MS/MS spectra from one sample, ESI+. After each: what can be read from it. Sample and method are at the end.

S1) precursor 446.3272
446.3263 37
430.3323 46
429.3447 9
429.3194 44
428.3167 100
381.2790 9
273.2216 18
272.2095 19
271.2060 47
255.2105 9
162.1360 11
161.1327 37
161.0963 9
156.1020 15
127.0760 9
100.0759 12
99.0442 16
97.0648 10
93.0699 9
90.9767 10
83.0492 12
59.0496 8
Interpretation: Best ion formula, uncertain: C27H44NO4+. RT 3.6 min.
Peaks: 446.3263 C27H44NO4+ (precursor); 428.3167 C27H42NO3+ loss of H2O; 381.2790 C26H37O2+ loss of CH7NO2; 273.2216 C19H29O+; 271.2060 C19H27O+; 255.2105 C19H27+; 161.1327 C12H17+; 161.0963 C11H13O+; 156.1020 C8H14NO2+; 127.0760 C7H11O2+; 100.0759 C5H10NO+; 99.0442 C5H7O2+; 97.0648 C6H9O+; 93.0699 C7H9+; 83.0492 C5H7O+; 59.0496 C3H7O+

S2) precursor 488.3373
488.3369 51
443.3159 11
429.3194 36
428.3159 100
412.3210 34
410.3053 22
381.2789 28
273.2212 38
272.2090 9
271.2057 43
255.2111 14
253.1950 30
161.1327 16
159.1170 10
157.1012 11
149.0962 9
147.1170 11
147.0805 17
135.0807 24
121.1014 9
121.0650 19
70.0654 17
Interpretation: Composition C29H46NO5+; not identified further. Class: Steroids and steroid derivatives. RT 3.7 min.
Peaks: 488.3369 C29H46NO5+ (precursor); 443.3159 C28H43O4+ loss of CH3NO; 428.3159 C27H42NO3+ loss of C2H4O2; 412.3210 C27H42NO2+ loss of C2H4O3; 410.3053 C27H40NO2+ loss of C2H6O3; 381.2789 C26H37O2+; 273.2212 C19H29O+; 271.2057 C19H27O+; 255.2111 C19H27+; 253.1950 C19H25+; 161.1327 C12H17+; 159.1170 C12H15+; 157.1012 C12H13+; 149.0962 C10H13O+; 147.1170 C11H15+; 147.0805 C10H11O+; 135.0807 C9H11O+; 121.1014 C9H13+; 121.0650 C8H9O+; 70.0654 C4H8N+

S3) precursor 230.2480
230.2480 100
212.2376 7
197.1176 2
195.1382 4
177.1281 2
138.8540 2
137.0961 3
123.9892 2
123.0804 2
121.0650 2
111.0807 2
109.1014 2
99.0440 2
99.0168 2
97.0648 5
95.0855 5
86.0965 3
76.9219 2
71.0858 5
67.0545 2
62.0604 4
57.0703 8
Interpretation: Likely formula C14H31NO ([M+H]+, ion C14H32NO+). RT 4.3 min.
Peaks: 230.2480 C14H32NO+ (precursor); 212.2376 C14H30N+ loss of H2O; 109.1014 C8H13+; 95.0855 C7H11+; 86.0965 C5H12N+; 71.0858 C5H11+; 67.0545 C5H7+; 62.0604 C2H8NO+; 57.0703 C4H9+
Chance of each structure for C14H31NO [M+H]+: 7% 12-(dimethylamino)dodecan-6-ol, CCCCCC(O)CCCCCCN(C)C; 4% N-methyl-N-tridecylhydroxylamine, CCCCCCCCCCCCCN(C)O; 89% not listed

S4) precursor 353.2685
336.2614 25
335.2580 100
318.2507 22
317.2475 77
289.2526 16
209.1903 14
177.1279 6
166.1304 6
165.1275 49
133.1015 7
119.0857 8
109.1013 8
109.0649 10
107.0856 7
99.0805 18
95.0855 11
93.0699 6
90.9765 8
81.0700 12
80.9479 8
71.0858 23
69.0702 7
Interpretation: Likely formula C21H36O4 ([M+H]+, ion C21H37O4+). RT 5.8 min.
Peaks: 335.2580 C21H35O3+ loss of H2O; 317.2475 C21H33O2+ loss of 2 H2O; 289.2526 C20H33O+ loss of CH2O2 + H2O; 209.1903 C14H25O+; 177.1279 C12H17O+; 165.1275 C11H17O+; 133.1015 C10H13+; 119.0857 C9H11+; 109.1013 C8H13+; 109.0649 C7H9O+; 107.0856 C8H11+; 99.0805 C6H11O+; 95.0855 C7H11+; 93.0699 C7H9+; 81.0700 C6H9+; 71.0858 C5H11+; 69.0702 C5H9+

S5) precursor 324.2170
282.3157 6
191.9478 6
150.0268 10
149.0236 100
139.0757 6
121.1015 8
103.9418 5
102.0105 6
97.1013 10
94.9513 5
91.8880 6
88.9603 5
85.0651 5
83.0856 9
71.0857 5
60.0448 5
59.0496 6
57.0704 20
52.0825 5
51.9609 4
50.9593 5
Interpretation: Likely formula C18H26O4 ([M+NH4]+, ion C18H30NO4+). Class: Benzene and substituted derivatives. RT 5.8 min.
Peaks: 149.0236 C8H5O3+; 139.0757 C8H11O2+; 121.1015 C9H13+; 97.1013 C7H13+; 85.0651 C5H9O+; 83.0856 C6H11+; 71.0857 C5H11+; 59.0496 C3H7O+; 57.0704 C4H9+
Chance of each structure for C18H26O4 [M+NH4]+: 14% Dipentyl phthalate, CCCCCOC(=O)c1ccccc1C(=O)OCCCCC; 3% Monoisodecyl phthalate, CC(C)CCCCCCCOC(=O)c1ccccc1C(=O)O; 83% not listed

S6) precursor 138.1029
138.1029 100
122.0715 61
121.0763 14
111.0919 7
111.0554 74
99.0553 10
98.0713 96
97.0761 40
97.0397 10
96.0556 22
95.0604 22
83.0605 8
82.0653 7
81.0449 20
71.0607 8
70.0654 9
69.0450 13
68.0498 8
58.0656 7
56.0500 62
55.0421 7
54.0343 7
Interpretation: Composition C7H12N3+; not identified further. RT 7.6 min.
Peaks: 138.1029 C7H12N3+ (precursor); 122.0715 C6H8N3+ loss of CH4; 121.0763 C7H9N2+ loss of NH3; 111.0919 C6H11N2+ loss of HCN; 98.0713 C4H8N3+ loss of C3H4; 97.0761 C5H9N2+ loss of C2H3N; 96.0556 C4H6N3+ loss of C3H6; 95.0604 C5H7N2+ loss of C2H5N; 83.0605 C4H7N2+ loss of C3H5N; 82.0653 C5H8N+ loss of C2H4N2; 81.0449 C4H5N2+ loss of C3H7N; 71.0607 C3H7N2+ loss of C4H5N; 70.0654 C4H8N+ loss of C3H4N2; 69.0450 C3H5N2+ loss of C4H7N; 68.0498 C4H6N+ loss of C3H6N2; 58.0656 C3H8N+ loss of C4H4N2; 56.0500 C3H6N+ loss of C4H6N2; 54.0343 C3H4N+ loss of C4H8N2

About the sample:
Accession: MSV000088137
